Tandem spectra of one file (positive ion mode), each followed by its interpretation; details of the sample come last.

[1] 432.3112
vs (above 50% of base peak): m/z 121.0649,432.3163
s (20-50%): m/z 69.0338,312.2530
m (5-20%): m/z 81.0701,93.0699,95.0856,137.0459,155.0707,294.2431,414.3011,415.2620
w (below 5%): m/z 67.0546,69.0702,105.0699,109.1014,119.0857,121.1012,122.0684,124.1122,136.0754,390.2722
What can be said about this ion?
No annotation. Retention 3.4 min.

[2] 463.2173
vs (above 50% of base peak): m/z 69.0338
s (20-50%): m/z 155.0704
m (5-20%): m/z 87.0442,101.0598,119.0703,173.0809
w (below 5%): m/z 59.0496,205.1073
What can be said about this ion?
The ion is C21H35O11+. Class: Carboxylic acids and derivatives. Retention 3.4 min.
Assigned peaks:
- 205.1073 C9H17O5+
- 173.0809 C8H13O4+
- 155.0704 C8H11O3+
- 119.0703 C5H11O3+
- 101.0598 C5H9O2+
- 87.0442 C4H7O2+
- 69.0338 C4H5O+

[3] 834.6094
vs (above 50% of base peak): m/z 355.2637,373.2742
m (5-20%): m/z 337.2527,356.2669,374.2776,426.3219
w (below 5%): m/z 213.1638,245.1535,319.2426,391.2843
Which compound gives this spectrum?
The ion is C48H84NO10+. Retention 3.4 min.
Assigned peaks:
- 426.3219 C24H44NO5+
- 373.2742 C24H37O3+
- 355.2637 C24H35O2+
- 337.2527 C24H33O+

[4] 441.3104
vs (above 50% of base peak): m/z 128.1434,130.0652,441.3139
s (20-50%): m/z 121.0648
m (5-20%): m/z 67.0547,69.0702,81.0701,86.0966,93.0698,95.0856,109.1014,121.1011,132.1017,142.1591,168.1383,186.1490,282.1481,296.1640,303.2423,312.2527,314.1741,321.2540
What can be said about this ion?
The ion is C27H41N2O3+. Retention 3.5 min.
Assigned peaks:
- 441.3139 precursor
- 321.2540 C19H33N2O2+
- 314.1741 C19H24NO3+
- 312.2527 C18H34NO3+
- 303.2423 C19H31N2O+
- 296.1640 C19H22NO2+
- 282.1481 C18H20NO2+
- 186.1490 C10H20NO2+
- 168.1383 C10H18NO+
- 142.1591 C9H20N+
- 132.1017 C6H14NO2+
- 130.0652 C9H8N+
- 128.1434 C8H18N+
- 121.1011 C9H13+
- 121.0648 C8H9O+
- 109.1014 C8H13+
- 95.0856 C7H11+
- 93.0698 C7H9+
- 86.0966 C5H12N+
- 81.0701 C6H9+
- 69.0702 C5H9+
- 67.0547 C5H7+

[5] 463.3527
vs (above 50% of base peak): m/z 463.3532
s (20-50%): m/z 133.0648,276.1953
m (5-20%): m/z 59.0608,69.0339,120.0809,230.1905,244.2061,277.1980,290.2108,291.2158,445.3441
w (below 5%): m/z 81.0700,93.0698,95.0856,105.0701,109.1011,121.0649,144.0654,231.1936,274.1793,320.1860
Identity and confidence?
Tentative composition C27H47N2O4+. Retention 3.6 min.
Assigned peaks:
- 463.3532 precursor
- 445.3441 C27H45N2O3+ loss of H2O
- 320.1860 C18H26NO4+
- 290.2108 C18H28NO2+
- 276.1953 C17H26NO2+
- 274.1793 C17H24NO2+
- 244.2061 C17H26N+
- 230.1905 C16H24N+
- 144.0654 C6H10NO3+
- 133.0648 C9H9O+
- 121.0649 C8H9O+
- 120.0809 C8H10N+
- 109.1011 C8H13+
- 105.0701 C8H9+
- 95.0856 C7H11+
- 93.0698 C7H9+
- 81.0700 C6H9+
- 69.0339 C4H5O+
- 59.0608 C2H7N2+

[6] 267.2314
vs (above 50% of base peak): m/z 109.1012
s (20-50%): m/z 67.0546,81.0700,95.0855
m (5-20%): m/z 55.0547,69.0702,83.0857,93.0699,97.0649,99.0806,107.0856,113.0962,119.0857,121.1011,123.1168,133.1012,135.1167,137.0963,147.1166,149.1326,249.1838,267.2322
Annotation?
The ion is C17H31O2+. Retention 3.6 min.
Assigned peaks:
- 267.2322 precursor
- 149.1326 C11H17+
- 137.0963 C9H13O+
- 135.1167 C10H15+
- 133.1012 C10H13+
- 123.1168 C9H15+
- 121.1011 C9H13+
- 119.0857 C9H11+
- 113.0962 C7H13O+
- 109.1012 C8H13+
- 107.0856 C8H11+
- 99.0806 C6H11O+
- 97.0649 C6H9O+
- 95.0855 C7H11+
- 93.0699 C7H9+
- 83.0857 C6H11+
- 81.0700 C6H9+
- 69.0702 C5H9+
- 67.0546 C5H7+
- 55.0547 C4H7+

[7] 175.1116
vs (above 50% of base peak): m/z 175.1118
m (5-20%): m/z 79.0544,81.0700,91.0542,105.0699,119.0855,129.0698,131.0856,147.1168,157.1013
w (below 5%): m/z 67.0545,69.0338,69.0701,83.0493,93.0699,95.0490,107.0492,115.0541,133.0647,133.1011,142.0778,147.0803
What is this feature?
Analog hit: Dihydrojasmonic Acid | CCCCCC1C(=O)CCC1CC(=O)O | [M+H-2H2O]+ | delta -2.0157 | -H2. Ion formula C12H15O+. The link is tentative. Retention 3.6 min.
Assigned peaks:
- 175.1118 precursor
- 157.1013 C12H13+ loss of H2O
- 147.1168 C11H15+ loss of CO
- 147.0803 C10H11O+ loss of C2H4
- 142.0778 C11H10+•
- 133.1011 C10H13+ loss of C2H2O
- 133.0647 C9H9O+ loss of C3H6
- 131.0856 C10H11+ loss of C2H4O
- 129.0698 C10H9+ loss of C2H6O
- 119.0855 C9H11+ loss of C3H4O
- 115.0541 C9H7+ loss of C3H8O
- 107.0492 C7H7O+ loss of C5H8
- 105.0699 C8H9+ loss of C4H6O
- 95.0490 C6H7O+ loss of C6H8
- 93.0699 C7H9+ loss of C5H6O
- 91.0542 C7H7+ loss of C5H8O
- 83.0493 C5H7O+ loss of C7H8
- 81.0700 C6H9+ loss of C6H6O
- 79.0544 C6H7+ loss of C6H8O
- 69.0701 C5H9+
- 69.0338 C4H5O+
- 67.0545 C5H7+

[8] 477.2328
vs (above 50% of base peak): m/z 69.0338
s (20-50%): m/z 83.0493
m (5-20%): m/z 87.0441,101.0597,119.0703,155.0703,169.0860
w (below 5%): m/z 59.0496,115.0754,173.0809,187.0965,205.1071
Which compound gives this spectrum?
The ion is C22H37O11+. Class: Carboxylic acids and derivatives. Retention 3.6 min.
Assigned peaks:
- 173.0809 C8H13O4+
- 169.0860 C9H13O3+
- 155.0703 C8H11O3+
- 119.0703 C5H11O3+
- 101.0597 C5H9O2+
- 87.0441 C4H7O2+
- 83.0493 C5H7O+
- 69.0338 C4H5O+
- 59.0496 C3H7O+

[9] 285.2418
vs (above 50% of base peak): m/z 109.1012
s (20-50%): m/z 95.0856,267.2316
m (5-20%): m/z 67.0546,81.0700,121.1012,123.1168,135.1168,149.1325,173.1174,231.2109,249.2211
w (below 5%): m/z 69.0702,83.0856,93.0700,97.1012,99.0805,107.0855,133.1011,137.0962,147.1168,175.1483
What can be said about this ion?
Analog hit: FA 18:2;O | [M+H]+ | delta -12.0000 | -C. So [M+H]+ of C17H32O3. The formula is firmer than the structure. Retention 3.6 min.
Assigned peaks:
- 267.2316 C17H31O2+ loss of H2O
- 249.2211 C17H29O+ loss of 2 H2O
- 231.2109 C17H27+ loss of 3 H2O
- 149.1325 C11H17+
- 147.1168 C11H15+
- 135.1168 C10H15+
- 133.1011 C10H13+
- 123.1168 C9H15+
- 121.1012 C9H13+
- 109.1012 C8H13+
- 107.0855 C8H11+
- 99.0805 C6H11O+
- 97.1012 C7H13+
- 95.0856 C7H11+
- 93.0700 C7H9+
- 83.0856 C6H11+
- 81.0700 C6H9+
- 69.0702 C5H9+
- 67.0546 C5H7+

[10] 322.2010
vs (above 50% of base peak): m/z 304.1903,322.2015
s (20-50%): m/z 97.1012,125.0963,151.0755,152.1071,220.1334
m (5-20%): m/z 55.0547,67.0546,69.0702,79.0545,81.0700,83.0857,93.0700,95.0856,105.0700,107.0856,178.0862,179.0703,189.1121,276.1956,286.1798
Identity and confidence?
Likely formula C18H27NO4 ([M+H]+, ion C18H28NO4+). Retention 3.6 min.
Assigned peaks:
- 322.2015 precursor
- 304.1903 C18H26NO3+ loss of H2O
- 286.1798 C18H24NO2+ loss of 2 H2O
- 276.1956 C17H26NO2+ loss of CH2O2
- 220.1334 C13H18NO2+
- 189.1121 C9H17O4+
- 179.0703 C10H11O3+
- 178.0862 C10H12NO2+
- 152.1071 C9H14NO+
- 151.0755 C9H11O2+
- 125.0963 C8H13O+
- 107.0856 C8H11+
- 105.0700 C8H9+
- 97.1012 C7H13+
- 95.0856 C7H11+
- 93.0700 C7H9+
- 83.0857 C6H11+
- 81.0700 C6H9+
- 79.0545 C6H7+
- 69.0702 C5H9+
- 67.0546 C5H7+
- 55.0547 C4H7+

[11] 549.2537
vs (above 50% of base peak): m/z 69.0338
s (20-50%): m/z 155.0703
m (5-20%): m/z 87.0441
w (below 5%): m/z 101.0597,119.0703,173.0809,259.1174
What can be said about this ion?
Tentative composition C25H41O13+. Class: Carboxylic acids and derivatives. Retention 3.7 min.
Assigned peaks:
- 173.0809 C8H13O4+
- 155.0703 C8H11O3+
- 119.0703 C5H11O3+
- 101.0597 C5H9O2+
- 87.0441 C4H7O2+
- 69.0338 C4H5O+

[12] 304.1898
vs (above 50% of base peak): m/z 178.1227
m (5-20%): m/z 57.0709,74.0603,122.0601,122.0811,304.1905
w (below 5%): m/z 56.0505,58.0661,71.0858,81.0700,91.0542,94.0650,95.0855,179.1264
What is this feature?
The ion is C18H26NO3+. Retention 3.7 min.
Assigned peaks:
- 304.1905 precursor
- 178.1227 C11H16NO+
- 122.0811 C4H12NO3+
- 122.0601 C7H8NO+
- 74.0603 C3H8NO+
- 71.0858 C5H11+
- 58.0661 C3H8N+
- 57.0709 C4H9+

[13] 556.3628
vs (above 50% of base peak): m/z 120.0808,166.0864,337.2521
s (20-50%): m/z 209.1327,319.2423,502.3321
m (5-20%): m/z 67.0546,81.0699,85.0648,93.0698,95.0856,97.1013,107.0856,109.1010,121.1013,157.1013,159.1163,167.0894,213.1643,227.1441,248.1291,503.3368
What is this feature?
Level 2: Phe-CA | C33H49NO6 | [M+H]+ | CC(CCC(=O)NC(Cc1ccccc1)C(=O)O)C1CCC2C3C(O)CC4CC(O)CCC4(C)C3CC(O)C12C. Retention 3.7 min.
Assigned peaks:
- 502.3321 C33H44NO3+ loss of 3 H2O
- 337.2521 C24H33O+
- 319.2423 C24H31+
- 248.1291 C14H18NO3+ from *C(C)CCC(=O)NC(Cc1ccccc1)C(=O)O
- 227.1441 C16H19O+
- 213.1643 C16H21+
- 209.1327 C16H17+
- 166.0864 C9H12NO2+ from *NC(Cc1ccccc1)C(=O)O
- 159.1163 C12H15+
- 157.1013 C12H13+
- 121.1013 C9H13+
- 120.0808 C8H10N+ phenylalanine immonium
- 109.1010 C8H13+
- 107.0856 C8H11+
- 95.0856 C7H11+
- 85.0648 C5H9O+
- 81.0699 C6H9+

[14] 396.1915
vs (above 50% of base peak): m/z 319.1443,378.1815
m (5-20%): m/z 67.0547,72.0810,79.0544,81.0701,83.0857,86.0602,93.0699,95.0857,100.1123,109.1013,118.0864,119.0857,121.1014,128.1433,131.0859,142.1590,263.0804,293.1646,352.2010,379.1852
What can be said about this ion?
Likely formula C22H25N3O4 ([M+H]+, ion C22H26N3O4+). Retention 3.7 min.
Assigned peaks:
- 378.1815 C22H24N3O3+ loss of H2O
- 352.2010 C21H26N3O2+ loss of CO2
- 319.1443 C20H19N2O2+ loss of C2H7NO2
- 293.1646 C19H21N2O+
- 263.0804 C16H11N2O2+
- 131.0859 C10H11+
- 128.1433 C8H18N+
- 121.1014 C9H13+
- 119.0857 C9H11+
- 118.0864 C5H12NO2+
- 109.1013 C8H13+
- 100.1123 C6H14N+
- 95.0857 C7H11+
- 93.0699 C7H9+
- 86.0602 C4H8NO+
- 83.0857 C6H11+
- 81.0701 C6H9+
- 79.0544 C6H7+
- 72.0810 C4H10N+
- 67.0547 C5H7+

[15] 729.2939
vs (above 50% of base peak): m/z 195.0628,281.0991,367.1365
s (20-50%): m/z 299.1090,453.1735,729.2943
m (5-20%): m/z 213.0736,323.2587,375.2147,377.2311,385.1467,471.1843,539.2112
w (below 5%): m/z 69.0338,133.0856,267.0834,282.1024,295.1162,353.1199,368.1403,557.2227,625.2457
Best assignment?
Likely formula C32H50O17 ([M+Na]+, ion C32H50NaO17+). Class: Carboxylic acids and derivatives. Retention 3.7 min.
Assigned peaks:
- 729.2943 precursor
- 625.2457 C28H42NaO14+
- 385.1467 C16H26NaO9+
- 375.2147 C20H32NaO5+
- 367.1365 C16H24NaO8+
- 323.2587 C20H35O3+
- 299.1090 C12H20NaO7+
- 281.0991 C12H18NaO6+
- 213.0736 C8H14NaO5+
- 195.0628 C8H12NaO4+
Candidates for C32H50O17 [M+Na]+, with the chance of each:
- CC(O)CC(=O)OC(C)CC(=O)OC(C)CC(=O)OC(C)CC(=O)OC(C)CC(=O)OC(C)CC(=O)OC(C)CC(=O)OC(C)CC(=O)O (in silico): 0.23
- none of these: 0.77

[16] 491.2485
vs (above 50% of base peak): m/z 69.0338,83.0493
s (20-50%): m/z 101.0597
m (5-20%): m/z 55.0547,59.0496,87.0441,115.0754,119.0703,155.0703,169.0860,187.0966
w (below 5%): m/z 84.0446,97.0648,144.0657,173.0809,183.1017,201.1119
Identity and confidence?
The ion is C23H39O11+. Class: Carboxylic acids and derivatives. Retention 3.8 min.
Assigned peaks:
- 187.0966 C9H15O4+
- 173.0809 C8H13O4+
- 169.0860 C9H13O3+
- 155.0703 C8H11O3+
- 119.0703 C5H11O3+
- 115.0754 C6H11O2+
- 101.0597 C5H9O2+
- 97.0648 C6H9O+
- 87.0441 C4H7O2+
- 83.0493 C5H7O+
- 69.0338 C4H5O+
- 59.0496 C3H7O+
- 55.0547 C4H7+

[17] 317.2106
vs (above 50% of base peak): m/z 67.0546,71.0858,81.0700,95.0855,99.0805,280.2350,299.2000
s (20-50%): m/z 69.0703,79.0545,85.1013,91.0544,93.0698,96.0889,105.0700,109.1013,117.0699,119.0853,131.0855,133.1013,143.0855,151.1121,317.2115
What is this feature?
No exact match. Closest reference: FA 20:4;O ([M+H-H2O]+ 303.2319), shifted by +13.9793 (+O -H2). Ion formula C20H29O3+. The link is tentative. Retention 3.8 min.
Assigned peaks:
- 317.2115 precursor
- 299.2000 C20H27O2+ loss of H2O
- 143.0855 C11H11+
- 133.1013 C10H13+
- 131.0855 C10H11+
- 119.0853 C9H11+
- 117.0699 C9H9+
- 109.1013 C8H13+
- 105.0700 C8H9+
- 95.0855 C7H11+
- 93.0698 C7H9+
- 91.0544 C7H7+
- 81.0700 C6H9+
- 79.0545 C6H7+
- 71.0858 C5H11+
- 69.0703 C5H9+
- 67.0546 C5H7+

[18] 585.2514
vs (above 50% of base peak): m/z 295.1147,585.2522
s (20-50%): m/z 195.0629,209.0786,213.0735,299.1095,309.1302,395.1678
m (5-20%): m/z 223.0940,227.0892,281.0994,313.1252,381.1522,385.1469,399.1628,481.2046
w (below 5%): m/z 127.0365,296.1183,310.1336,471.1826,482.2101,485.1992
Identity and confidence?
Likely formula C26H42O13 ([M+Na]+, ion C26H42NaO13+). Class: Carboxylic acids and derivatives. Retention 3.9 min.
Assigned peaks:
- 585.2522 precursor
- 399.1628 C17H28NaO9+
- 395.1678 C18H28NaO8+
- 385.1469 C16H26NaO9+
- 381.1522 C17H26NaO8+
- 313.1252 C13H22NaO7+
- 309.1302 C14H22NaO6+
- 299.1095 C12H20NaO7+
- 295.1147 C13H20NaO6+
- 281.0994 C12H18NaO6+
- 227.0892 C9H16NaO5+
- 223.0940 C10H16NaO4+
- 213.0735 C8H14NaO5+
- 209.0786 C9H14NaO4+
- 195.0629 C8H12NaO4+
- 127.0365 C4H8NaO3+

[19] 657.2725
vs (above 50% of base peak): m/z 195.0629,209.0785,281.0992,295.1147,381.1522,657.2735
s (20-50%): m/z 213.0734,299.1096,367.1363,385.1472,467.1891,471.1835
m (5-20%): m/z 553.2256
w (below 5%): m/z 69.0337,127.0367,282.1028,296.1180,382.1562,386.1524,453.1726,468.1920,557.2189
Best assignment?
Likely formula C29H46O15 ([M+Na]+, ion C29H46NaO15+). Class: Carboxylic acids and derivatives. Retention 3.9 min.
Assigned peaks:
- 657.2735 precursor
- 557.2189 C24H38NaO13+
- 471.1835 C20H32NaO11+
- 385.1472 C16H26NaO9+
- 381.1522 C17H26NaO8+
- 367.1363 C16H24NaO8+
- 299.1096 C12H20NaO7+
- 295.1147 C13H20NaO6+
- 281.0992 C12H18NaO6+
- 213.0734 C8H14NaO5+
- 209.0785 C9H14NaO4+
- 195.0629 C8H12NaO4+
- 69.0337 C4H5O+
Candidates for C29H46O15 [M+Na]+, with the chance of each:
- COC(=O)CC(C)OC(=O)CC(C)OC(=O)CC(C)OC(=O)CC(C)OC(=O)CC(C)OC(=O)CC(C)OC(=O)CC(C)O (in silico): 0.18
- none of these: 0.82

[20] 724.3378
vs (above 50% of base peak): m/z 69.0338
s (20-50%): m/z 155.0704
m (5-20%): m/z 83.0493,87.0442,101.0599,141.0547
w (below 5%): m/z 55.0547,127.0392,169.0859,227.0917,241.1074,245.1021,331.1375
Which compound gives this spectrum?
Likely formula C32H50O17 ([M+NH4]+, ion C32H54NO17+). Class: Carboxylic acids and derivatives. Retention 4.0 min.
Assigned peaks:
- 155.0704 C8H11O3+
- 141.0547 C7H9O3+
- 101.0599 C5H9O2+
- 87.0442 C4H7O2+
- 83.0493 C5H7O+
- 69.0338 C4H5O+
- 55.0547 C4H7+
Candidates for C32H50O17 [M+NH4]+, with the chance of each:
- CC(O)CC(=O)OC(C)CC(=O)OC(C)CC(=O)OC(C)CC(=O)OC(C)CC(=O)OC(C)CC(=O)OC(C)CC(=O)OC(C)CC(=O)O (in silico): 0.23
- none of these: 0.77

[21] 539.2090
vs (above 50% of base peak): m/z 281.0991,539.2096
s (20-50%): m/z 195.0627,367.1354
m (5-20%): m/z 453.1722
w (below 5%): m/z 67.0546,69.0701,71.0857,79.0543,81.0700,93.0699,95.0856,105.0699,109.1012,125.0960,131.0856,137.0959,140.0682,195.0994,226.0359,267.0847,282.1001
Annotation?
The ion is C24H36NaO12+. Retention 4.0 min.
Assigned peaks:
- 539.2096 precursor
- 453.1722 C20H30NaO10+ loss of C4H6O2
- 367.1354 C16H24NaO8+
- 281.0991 C12H18NaO6+
- 195.0994 C9H16NaO3+
- 195.0627 C8H12NaO4+
- 131.0856 C10H11+
- 109.1012 C8H13+
- 105.0699 C8H9+
- 95.0856 C7H11+
- 93.0699 C7H9+
- 81.0700 C6H9+
- 79.0543 C6H7+
- 71.0857 C5H11+
- 69.0701 C5H9+

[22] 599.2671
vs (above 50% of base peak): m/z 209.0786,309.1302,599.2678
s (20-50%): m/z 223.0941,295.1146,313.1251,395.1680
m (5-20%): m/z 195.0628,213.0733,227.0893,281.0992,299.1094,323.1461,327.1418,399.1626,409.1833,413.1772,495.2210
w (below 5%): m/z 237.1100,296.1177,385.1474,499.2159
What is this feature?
Likely formula C27H44O13 ([M+Na]+, ion C27H44NaO13+). Retention 4.0 min.
Assigned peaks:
- 599.2678 precursor
- 413.1772 C18H30NaO9+
- 409.1833 C19H30NaO8+
- 399.1626 C17H28NaO9+
- 395.1680 C18H28NaO8+
- 327.1418 C14H24NaO7+
- 323.1461 C15H24NaO6+
- 313.1251 C13H22NaO7+
- 309.1302 C14H22NaO6+
- 299.1094 C12H20NaO7+
- 295.1146 C13H20NaO6+
- 281.0992 C12H18NaO6+
- 237.1100 C11H18NaO4+
- 227.0893 C9H16NaO5+
- 223.0941 C10H16NaO4+
- 213.0733 C8H14NaO5+
- 209.0786 C9H14NaO4+
- 195.0628 C8H12NaO4+

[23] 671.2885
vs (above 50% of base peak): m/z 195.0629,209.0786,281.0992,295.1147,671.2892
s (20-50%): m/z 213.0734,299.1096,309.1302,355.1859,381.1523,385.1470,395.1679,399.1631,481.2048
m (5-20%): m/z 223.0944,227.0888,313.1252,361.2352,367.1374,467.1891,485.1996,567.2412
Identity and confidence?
Likely formula C30H48O15 ([M+Na]+, ion C30H48NaO15+). Class: Carboxylic acids and derivatives. Retention 4.1 min.
Assigned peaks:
- 671.2892 precursor
- 395.1679 C18H28NaO8+
- 385.1470 C16H26NaO9+
- 381.1523 C17H26NaO8+
- 361.2352 C20H34NaO4+
- 313.1252 C13H22NaO7+
- 309.1302 C14H22NaO6+
- 299.1096 C12H20NaO7+
- 295.1147 C13H20NaO6+
- 281.0992 C12H18NaO6+
- 227.0888 C9H16NaO5+
- 223.0944 C10H16NaO4+
- 213.0734 C8H14NaO5+
- 209.0786 C9H14NaO4+
- 195.0629 C8H12NaO4+

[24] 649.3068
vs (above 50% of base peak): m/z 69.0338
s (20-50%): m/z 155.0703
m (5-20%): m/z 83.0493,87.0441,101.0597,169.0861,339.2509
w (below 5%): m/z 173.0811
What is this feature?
The ion is C30H49O15+. Another ion of the same compound would help confirm this. Retention 4.1 min.
Assigned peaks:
- 169.0861 C9H13O3+
- 155.0703 C8H11O3+
- 101.0597 C5H9O2+
- 87.0441 C4H7O2+
- 83.0493 C5H7O+
- 69.0338 C4H5O+

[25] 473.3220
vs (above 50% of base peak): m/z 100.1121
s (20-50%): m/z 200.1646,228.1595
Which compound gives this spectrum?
The ion is C24H45N2O7+. Class: Peptidomimetics. Retention 4.1 min.
Assigned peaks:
- 228.1595 C12H22NO3+
- 200.1646 C11H22NO2+
- 100.1121 C6H14N+

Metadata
Source given for the study: environmental samples
Acquired on: Q Exactive
Preparation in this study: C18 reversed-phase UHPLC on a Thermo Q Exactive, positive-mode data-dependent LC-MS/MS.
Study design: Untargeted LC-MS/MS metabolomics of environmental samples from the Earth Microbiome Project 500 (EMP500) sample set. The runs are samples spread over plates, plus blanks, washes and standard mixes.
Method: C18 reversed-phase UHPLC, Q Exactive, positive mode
Project: EMP 500 Metabolomics
MassIVE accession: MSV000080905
